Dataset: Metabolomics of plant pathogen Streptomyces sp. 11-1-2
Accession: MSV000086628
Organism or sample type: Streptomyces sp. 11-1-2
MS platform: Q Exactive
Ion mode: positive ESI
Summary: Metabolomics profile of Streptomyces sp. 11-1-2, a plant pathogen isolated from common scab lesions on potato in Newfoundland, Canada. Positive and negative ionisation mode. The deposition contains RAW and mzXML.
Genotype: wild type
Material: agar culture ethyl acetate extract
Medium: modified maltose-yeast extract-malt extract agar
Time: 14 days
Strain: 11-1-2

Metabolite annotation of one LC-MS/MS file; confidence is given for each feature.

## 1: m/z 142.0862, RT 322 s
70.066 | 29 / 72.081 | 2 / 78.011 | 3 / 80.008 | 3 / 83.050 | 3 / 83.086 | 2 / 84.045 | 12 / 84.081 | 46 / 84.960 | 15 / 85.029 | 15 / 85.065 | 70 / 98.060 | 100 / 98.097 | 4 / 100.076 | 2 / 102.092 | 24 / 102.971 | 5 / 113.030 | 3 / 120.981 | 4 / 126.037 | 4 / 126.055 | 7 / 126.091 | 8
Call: Ion formula C7H12NO2+; adduct and structure open. Estimated probability 1.00.
Fragment ions: 126.055 C6H8NO2+ (loss of CH4) | 98.097 C6H12N+ (loss of CO2) | 98.060 C5H8NO+ (loss of C2H4O) | 85.065 C5H9O+ (loss of C2H3NO) | 85.029 C4H5O2+ (loss of C3H7N) | 84.081 C5H10N+ (loss of C2H2O2) | 84.045 C4H6NO+ (loss of C3H6O) | 70.066 C4H8N+ (loss of C3H4O2)

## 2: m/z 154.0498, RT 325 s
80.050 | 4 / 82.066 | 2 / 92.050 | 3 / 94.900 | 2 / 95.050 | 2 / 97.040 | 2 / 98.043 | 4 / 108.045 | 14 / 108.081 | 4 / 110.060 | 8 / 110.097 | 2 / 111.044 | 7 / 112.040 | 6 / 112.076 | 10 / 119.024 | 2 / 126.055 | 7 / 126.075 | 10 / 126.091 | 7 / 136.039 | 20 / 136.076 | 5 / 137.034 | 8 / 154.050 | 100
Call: Likely formula C7H7NO3 ([M+H]+, ion C7H8NO3+). Estimated probability 0.95.
Fragment ions: 154.050 C7H8NO3+ (precursor) | 136.039 C7H6NO2+ (loss of H2O) | 126.055 C6H8NO2+ (loss of CO) | 112.040 C5H6NO2+ (loss of C2H2O) | 111.044 C6H7O2+ (loss of HNCO) | 110.060 C6H8NO+ (loss of CO2) | 108.045 C6H6NO+ (loss of CH2O2) | 95.050 C6H7O+ (loss of CHNO2) | 92.050 C6H6N+ (loss of CH2O3) | 82.066 C5H8N+ (loss of C2O3) | 80.050 C5H6N+ (loss of C2H2O3)

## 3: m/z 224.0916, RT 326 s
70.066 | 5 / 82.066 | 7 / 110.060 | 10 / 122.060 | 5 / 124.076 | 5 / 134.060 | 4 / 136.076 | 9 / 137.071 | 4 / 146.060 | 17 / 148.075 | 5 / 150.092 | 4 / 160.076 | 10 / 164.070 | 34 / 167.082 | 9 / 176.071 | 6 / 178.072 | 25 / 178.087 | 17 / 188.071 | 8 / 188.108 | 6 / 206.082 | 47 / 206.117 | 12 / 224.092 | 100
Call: Ion formula C11H14NO4+; adduct and structure open. Estimated probability 0.98.
Fragment ions: 224.092 C11H14NO4+ (precursor) | 206.082 C11H12NO3+ (loss of H2O) | 188.071 C11H10NO2+ (loss of 2 H2O) | 178.087 C10H12NO2+ (loss of CH2O2) | 176.071 C10H10NO2+ (loss of CH4O2) | 164.070 C9H10NO2+ (loss of C2H4O2) | 160.076 C10H10NO+ (loss of CH2O2 + H2O) | 150.092 C9H12NO+ (loss of C2H2O3) | 148.075 C9H10NO+ (loss of C2H4O3) | 146.060 C9H8NO+ (loss of C2H6O3) | 136.076 C8H10NO+ (loss of C3H4O3) | 134.060 C8H8NO+ (loss of C3H6O3) | 124.076 C7H10NO+ (loss of C4H4O3) | 122.060 C7H8NO+ (loss of C4H6O3) | 110.060 C6H8NO+ (loss of C5H6O3) | 82.066 C5H8N+ (loss of C6H6O4) | 70.066 C4H8N+ (loss of C7H6O4)

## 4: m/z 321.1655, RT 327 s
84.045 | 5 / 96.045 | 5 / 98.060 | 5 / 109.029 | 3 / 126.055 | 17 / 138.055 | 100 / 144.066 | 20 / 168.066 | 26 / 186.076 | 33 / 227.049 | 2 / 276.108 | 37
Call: Ion formula C13H25N2O7+; adduct and structure open. Likely class: Organooxygen compounds. Estimated probability 1.00.
Fragment ions: 276.108 C11H18NO7+ (loss of C2H7N) | 186.076 C8H12NO4+ (loss of C5H13NO3) | 168.066 C8H10NO3+ (loss of C5H15NO4) | 144.066 C6H10NO3+ (loss of C7H15NO4) | 138.055 C7H8NO2+ (loss of C6H17NO5) | 126.055 C6H8NO2+ (loss of C7H17NO5) | 98.060 C5H8NO+ | 96.045 C5H6NO+ | 84.045 C4H6NO+

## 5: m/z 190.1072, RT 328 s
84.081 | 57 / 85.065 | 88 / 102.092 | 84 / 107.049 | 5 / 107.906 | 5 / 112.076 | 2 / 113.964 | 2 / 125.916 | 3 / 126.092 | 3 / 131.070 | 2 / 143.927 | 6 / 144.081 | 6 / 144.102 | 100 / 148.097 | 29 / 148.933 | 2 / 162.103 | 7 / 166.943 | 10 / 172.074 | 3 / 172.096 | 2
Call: Ion formula C8H16NO4+; adduct and structure open. Estimated probability 1.00.
Fragment ions: 148.097 C6H14NO3+ (loss of C2H2O) | 144.102 C7H14NO2+ (loss of CH2O2) | 107.049 C7H7O+ (loss of CH9NO3) | 102.092 C5H12NO+ (loss of C3H4O3) | 85.065 C5H9O+ (loss of C3H7NO3) | 84.081 C5H10N+ (loss of C3H6O4)

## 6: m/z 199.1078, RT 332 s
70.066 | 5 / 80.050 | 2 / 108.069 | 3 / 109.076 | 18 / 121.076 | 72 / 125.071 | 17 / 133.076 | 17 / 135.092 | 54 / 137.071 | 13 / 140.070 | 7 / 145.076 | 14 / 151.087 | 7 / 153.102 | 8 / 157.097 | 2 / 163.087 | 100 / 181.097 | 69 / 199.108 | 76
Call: Likely formula C9H14N2O3 ([M+H]+, ion C9H15N2O3+). Likely class: Diazines. Estimated probability 0.99.
Structure candidates for C9H14N2O3 [M+H]+, most likely first: 2-Methyl-3-(2',3',4'-trihydroxybutyl)pyrazine, Cc1nccnc1CC(O)C(O)CO 26% | 4-(6-methylpyrazin-2-yl)butane-1,2,3-triol, Cc1cncc(CC(O)C(O)CO)n1 22% | something else 52%
Fragment ions: 199.108 C9H15N2O3+ (precursor) | 181.097 C9H13N2O2+ (loss of H2O) | 163.087 C9H11N2O+ (loss of 2 H2O) | 153.102 C8H13N2O+ (loss of CH2O2) | 151.087 C8H11N2O+ (loss of CH4O2) | 145.076 C9H9N2+ (loss of 3 H2O) | 140.070 C7H10NO2+ (loss of C2H5NO) | 137.071 C7H9N2O+ (loss of C2H6O2) | 135.092 C8H11N2+ (loss of CH2O2 + H2O) | 133.076 C8H9N2+ (loss of CH6O3) | 125.071 C6H9N2O+ (loss of C3H6O2) | 121.076 C7H9N2+ (loss of C2H6O3) | 109.076 C6H9N2+ (loss of C3H6O3) | 70.066 C4H8N+ (loss of C5H7NO3)

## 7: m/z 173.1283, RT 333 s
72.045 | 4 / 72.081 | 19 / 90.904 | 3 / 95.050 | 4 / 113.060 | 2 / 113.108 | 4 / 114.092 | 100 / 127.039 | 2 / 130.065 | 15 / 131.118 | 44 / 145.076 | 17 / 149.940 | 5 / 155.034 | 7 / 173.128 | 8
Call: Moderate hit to N-(4-acetamidobutyl)acetamide, CC(=O)NCCCCNC(C)=O; C8H16N2O2 as [M+H]+. The formula is firmer than the structure. Class: Organic acids and derivatives / Carboxylic acids and derivatives.
Fragment ions: 173.128 C8H17N2O2+ (precursor) | 131.118 C6H15N2O+ (loss of C2H2O) | 114.092 C6H12NO+ (loss of C2H5NO) | 113.108 C6H13N2+ (loss of C2H4O2) | 72.081 C4H10N+ (loss of C4H7NO2) | 72.045 C3H6NO+ (loss of C5H11NO)

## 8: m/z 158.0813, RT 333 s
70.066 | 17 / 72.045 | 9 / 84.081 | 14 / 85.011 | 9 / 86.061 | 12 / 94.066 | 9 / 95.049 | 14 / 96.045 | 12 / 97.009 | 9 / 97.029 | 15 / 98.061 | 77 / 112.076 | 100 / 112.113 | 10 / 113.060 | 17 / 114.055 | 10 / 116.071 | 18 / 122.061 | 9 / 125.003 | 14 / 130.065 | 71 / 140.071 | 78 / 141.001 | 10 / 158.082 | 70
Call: Ion formula C7H12NO3+; adduct and structure open. Estimated probability 0.98.
Fragment ions: 158.082 C7H12NO3+ (precursor) | 140.071 C7H10NO2+ (loss of H2O) | 122.061 C7H8NO+ (loss of 2 H2O) | 116.071 C5H10NO2+ (loss of C2H2O) | 114.055 C5H8NO2+ (loss of C2H4O) | 113.060 C6H9O2+ (loss of CH3NO) | 112.076 C6H10NO+ (loss of CH2O2) | 98.061 C5H8NO+ (loss of C2H4O2) | 97.029 C5H5O2+ (loss of C2H7NO) | 96.045 C5H6NO+ (loss of C2H6O2) | 95.049 C6H7O+ (loss of CH5NO2) | 94.066 C6H8N+ (loss of CH2O2 + H2O) | 86.061 C4H8NO+ (loss of C3H4O2) | 84.081 C5H10N+ (loss of C2H2O3) | 72.045 C3H6NO+ (loss of C4H6O2) | 70.066 C4H8N+ (loss of C3H4O3)

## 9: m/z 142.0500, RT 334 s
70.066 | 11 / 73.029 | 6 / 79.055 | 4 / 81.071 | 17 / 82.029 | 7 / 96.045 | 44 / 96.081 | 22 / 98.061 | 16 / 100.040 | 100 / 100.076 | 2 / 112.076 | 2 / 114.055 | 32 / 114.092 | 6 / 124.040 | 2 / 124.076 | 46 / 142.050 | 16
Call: Ion formula C6H8NO3+; adduct and structure open. Estimated probability 0.99.
Fragment ions: 142.050 C6H8NO3+ (precursor) | 114.055 C5H8NO2+ (loss of CO) | 100.040 C4H6NO2+ (loss of C2H2O) | 98.061 C5H8NO+ (loss of CO2) | 96.045 C5H6NO+ (loss of CH2O2) | 82.029 C4H4NO+ (loss of C2H4O2) | 73.029 C3H5O2+ (loss of C3H3NO) | 70.066 C4H8N+ (loss of C2O3)

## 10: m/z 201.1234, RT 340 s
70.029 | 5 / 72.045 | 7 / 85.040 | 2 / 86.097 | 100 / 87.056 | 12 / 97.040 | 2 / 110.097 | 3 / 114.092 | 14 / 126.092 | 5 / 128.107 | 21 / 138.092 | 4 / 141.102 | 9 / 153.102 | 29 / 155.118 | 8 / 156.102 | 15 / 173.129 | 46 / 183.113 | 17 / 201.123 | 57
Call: Ion formula C9H17N2O3+; adduct and structure open. Likely class: Carboxylic acids and derivatives. Estimated probability 1.00.
Fragment ions: 201.123 C9H17N2O3+ (precursor) | 183.113 C9H15N2O2+ (loss of H2O) | 173.129 C8H17N2O2+ (loss of CO) | 156.102 C8H14NO2+ (loss of CH3NO) | 155.118 C8H15N2O+ (loss of CH2O2) | 153.102 C8H13N2O+ (loss of CH4O2) | 141.102 C7H13N2O+ (loss of C2H4O2) | 138.092 C8H12NO+ (loss of CH5NO2) | 128.107 C7H14NO+ (loss of C2H3NO2) | 126.092 C7H12NO+ (loss of C2H5NO2) | 114.092 C6H12NO+ (loss of C3H5NO2) | 87.056 C3H7N2O+ (loss of C6H10O2) | 86.097 C5H12N+ (loss of C4H5NO3) | 72.045 C3H6NO+ (loss of C6H11NO2) | 70.029 C3H4NO+ (loss of C6H13NO2)

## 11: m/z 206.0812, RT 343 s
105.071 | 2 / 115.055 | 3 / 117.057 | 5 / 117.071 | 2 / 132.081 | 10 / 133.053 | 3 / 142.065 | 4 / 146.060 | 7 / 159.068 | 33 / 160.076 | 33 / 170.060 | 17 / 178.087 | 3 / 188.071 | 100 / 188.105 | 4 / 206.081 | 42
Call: Likely formula C11H11NO3 ([M+H]+, ion C11H12NO3+). Estimated probability 0.93.
Fragment ions: 206.081 C11H12NO3+ (precursor) | 188.071 C11H10NO2+ (loss of H2O) | 170.060 C11H8NO+ (loss of 2 H2O) | 160.076 C10H10NO+ (loss of CH2O2) | 159.068 C10H9NO+• | 146.060 C9H8NO+ (loss of C2H4O2) | 132.081 C9H10N+ (loss of C2H2O3)

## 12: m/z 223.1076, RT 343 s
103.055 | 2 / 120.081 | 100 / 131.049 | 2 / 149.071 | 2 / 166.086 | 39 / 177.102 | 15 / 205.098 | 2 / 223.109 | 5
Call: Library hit: Glycyl-L-phenylalanine; C11H14N2O3; [M+H]+; NCC(=O)NC(Cc1ccccc1)C(=O)O. Belongs to Carboxylic acids and derivatives.
Fragment ions: 223.109 C11H15N2O3+ (precursor) | 205.098 C11H13N2O2+ (loss of H2O) | 177.102 C10H13N2O+ (loss of CH2O2) | 166.086 C9H12NO2+ (*NC(Cc1ccccc1)C(=O)O) | 131.049 C9H7O+ (loss of C2H8N2O2) | 120.081 C8H10N+ phenylalanine immonium | 103.055 C8H7+ (loss of C3H8N2O3)
